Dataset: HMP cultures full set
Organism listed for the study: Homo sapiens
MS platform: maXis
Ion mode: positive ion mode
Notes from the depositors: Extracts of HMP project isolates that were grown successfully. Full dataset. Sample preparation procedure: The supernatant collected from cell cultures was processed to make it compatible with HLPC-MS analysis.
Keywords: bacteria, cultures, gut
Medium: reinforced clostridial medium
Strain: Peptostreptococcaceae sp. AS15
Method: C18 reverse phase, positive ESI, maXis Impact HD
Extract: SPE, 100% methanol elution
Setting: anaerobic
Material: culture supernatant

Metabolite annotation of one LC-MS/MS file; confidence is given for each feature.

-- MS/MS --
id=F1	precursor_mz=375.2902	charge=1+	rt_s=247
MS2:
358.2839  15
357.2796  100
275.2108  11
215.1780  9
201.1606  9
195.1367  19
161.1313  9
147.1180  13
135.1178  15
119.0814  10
Composition C24H39O3+; not identified further.
Fragment ions: 161.1313 C12H17+; 195.1367 C12H19O2+; 215.1780 C16H23+; 357.2796 C24H37O2+

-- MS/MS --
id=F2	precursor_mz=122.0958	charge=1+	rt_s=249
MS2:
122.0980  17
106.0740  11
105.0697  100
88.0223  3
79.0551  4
Composition C8H12N+; not identified further. Likely class: Benzene and substituted derivatives.
Fragment ions: 79.0551 C6H7+; 105.0697 C8H9+

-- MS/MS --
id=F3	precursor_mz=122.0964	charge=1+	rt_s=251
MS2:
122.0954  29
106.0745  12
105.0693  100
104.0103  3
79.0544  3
Composition C8H12N+; not identified further. Likely class: Benzene and substituted derivatives.
Fragment ions: 105.0693 C8H9+; 122.0954 C8H12N+ (precursor)

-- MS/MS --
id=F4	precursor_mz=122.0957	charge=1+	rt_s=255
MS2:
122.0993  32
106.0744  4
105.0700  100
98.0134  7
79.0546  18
Composition C8H12N+; not identified further. Likely class: Benzene and substituted derivatives.
Fragment ions: 79.0546 C6H7+; 105.0700 C8H9+

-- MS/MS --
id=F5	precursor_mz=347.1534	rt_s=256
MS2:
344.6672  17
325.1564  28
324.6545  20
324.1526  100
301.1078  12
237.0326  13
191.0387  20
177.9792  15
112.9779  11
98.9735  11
Not annotated.

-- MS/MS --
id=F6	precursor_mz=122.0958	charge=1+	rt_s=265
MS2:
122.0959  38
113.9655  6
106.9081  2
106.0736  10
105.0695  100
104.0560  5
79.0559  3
Composition C8H12N+; not identified further.
Fragment ions: 105.0695 C8H9+; 122.0959 C8H12N+ (precursor)

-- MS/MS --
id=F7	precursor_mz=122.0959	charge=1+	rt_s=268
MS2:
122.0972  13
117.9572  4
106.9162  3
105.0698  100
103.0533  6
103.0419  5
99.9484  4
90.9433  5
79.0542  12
Composition C8H12N+; not identified further. Likely class: Benzene and substituted derivatives.
Fragment ions: 79.0542 C6H7+; 105.0698 C8H9+; 122.0972 C8H12N+ (precursor)

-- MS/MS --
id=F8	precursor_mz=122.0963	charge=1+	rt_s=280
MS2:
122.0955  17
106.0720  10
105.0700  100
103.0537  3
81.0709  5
Composition C8H12N+; not identified further. Likely class: Benzene and substituted derivatives.
Fragment ions: 81.0709 C6H9+; 105.0700 C8H9+; 122.0955 C8H12N+ (precursor)

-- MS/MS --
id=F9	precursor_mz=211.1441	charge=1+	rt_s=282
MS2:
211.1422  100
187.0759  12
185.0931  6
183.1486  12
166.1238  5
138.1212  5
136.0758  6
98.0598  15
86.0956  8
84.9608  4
Ion C11H19N2O2+, likely [M+H]+ of C11H18N2O2; structure open. Likely class: Carboxylic acids and derivatives.
Fragment ions: 86.0956 C5H12N+; 98.0598 C5H8NO+; 136.0758 C8H10NO+; 183.1486 C10H19N2O+; 211.1422 C11H19N2O2+ (precursor)
Structure candidates for C11H18N2O2 [M+H]+, most likely first: Cyclo(proline-leucine), CC(C)CC1NC(=O)C2CCCN2C1=O 0.34; CCC(C)C1NC(=O)CCC2COC1=N2 0.03; none of these 0.63

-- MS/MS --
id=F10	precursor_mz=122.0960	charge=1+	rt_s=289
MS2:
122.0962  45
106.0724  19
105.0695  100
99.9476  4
Composition C8H12N+; not identified further. Likely class: Benzene and substituted derivatives.
Fragment ions: 105.0695 C8H9+; 122.0962 C8H12N+ (precursor)

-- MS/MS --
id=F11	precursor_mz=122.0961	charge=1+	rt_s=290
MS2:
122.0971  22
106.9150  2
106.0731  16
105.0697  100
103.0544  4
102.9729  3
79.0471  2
Composition C8H12N+; not identified further. Likely class: Benzene and substituted derivatives.
Fragment ions: 105.0697 C8H9+; 122.0971 C8H12N+ (precursor)

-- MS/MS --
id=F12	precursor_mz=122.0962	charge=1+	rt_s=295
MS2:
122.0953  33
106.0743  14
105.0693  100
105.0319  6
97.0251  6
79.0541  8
Composition C8H12N+; not identified further. Likely class: Benzene and substituted derivatives.
Fragment ions: 79.0541 C6H7+; 105.0693 C8H9+; 122.0953 C8H12N+ (precursor)

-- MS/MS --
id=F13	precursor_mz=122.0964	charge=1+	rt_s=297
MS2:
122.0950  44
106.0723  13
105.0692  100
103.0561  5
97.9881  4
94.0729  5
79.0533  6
Composition C8H12N+; not identified further.
Fragment ions: 79.0533 C6H7+; 105.0692 C8H9+; 122.0950 C8H12N+ (precursor)

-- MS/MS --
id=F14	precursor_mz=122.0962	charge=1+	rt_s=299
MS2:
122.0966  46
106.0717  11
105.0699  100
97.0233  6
Composition C8H12N+; not identified further. Likely class: Benzene and substituted derivatives.
Fragment ions: 105.0699 C8H9+; 122.0966 C8H12N+ (precursor)

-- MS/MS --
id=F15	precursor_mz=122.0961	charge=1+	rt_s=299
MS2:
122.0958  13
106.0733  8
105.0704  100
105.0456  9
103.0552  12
Composition C8H12N+; not identified further.
Fragment ions: 105.0704 C8H9+; 122.0958 C8H12N+ (precursor)

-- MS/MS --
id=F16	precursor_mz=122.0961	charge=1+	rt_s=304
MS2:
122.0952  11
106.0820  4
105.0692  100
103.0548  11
Composition C8H12N+; not identified further.
Fragment ions: 105.0692 C8H9+; 122.0952 C8H12N+ (precursor)

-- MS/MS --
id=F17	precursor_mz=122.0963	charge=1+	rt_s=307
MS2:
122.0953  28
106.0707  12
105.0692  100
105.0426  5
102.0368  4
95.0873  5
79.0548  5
Composition C8H12N+; not identified further. Likely class: Benzene and substituted derivatives.
Fragment ions: 79.0548 C6H7+; 105.0692 C8H9+; 122.0953 C8H12N+ (precursor)

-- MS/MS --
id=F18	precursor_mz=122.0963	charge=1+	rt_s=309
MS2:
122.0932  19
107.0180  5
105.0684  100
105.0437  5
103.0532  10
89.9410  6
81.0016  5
Composition C8H12N+; not identified further. Likely class: Benzene and substituted derivatives.
Fragment ions: 105.0684 C8H9+

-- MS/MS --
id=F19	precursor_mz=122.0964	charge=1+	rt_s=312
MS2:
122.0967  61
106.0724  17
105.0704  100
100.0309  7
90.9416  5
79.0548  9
Composition C8H12N+; not identified further. Likely class: Benzene and substituted derivatives.
Fragment ions: 79.0548 C6H7+; 105.0704 C8H9+; 122.0967 C8H12N+ (precursor)

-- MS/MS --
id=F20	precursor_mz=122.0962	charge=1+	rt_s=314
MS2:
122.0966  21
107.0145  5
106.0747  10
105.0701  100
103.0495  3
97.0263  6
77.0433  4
Composition C8H12N+; not identified further. Likely class: Benzene and substituted derivatives.
Fragment ions: 105.0701 C8H9+; 122.0966 C8H12N+ (precursor)
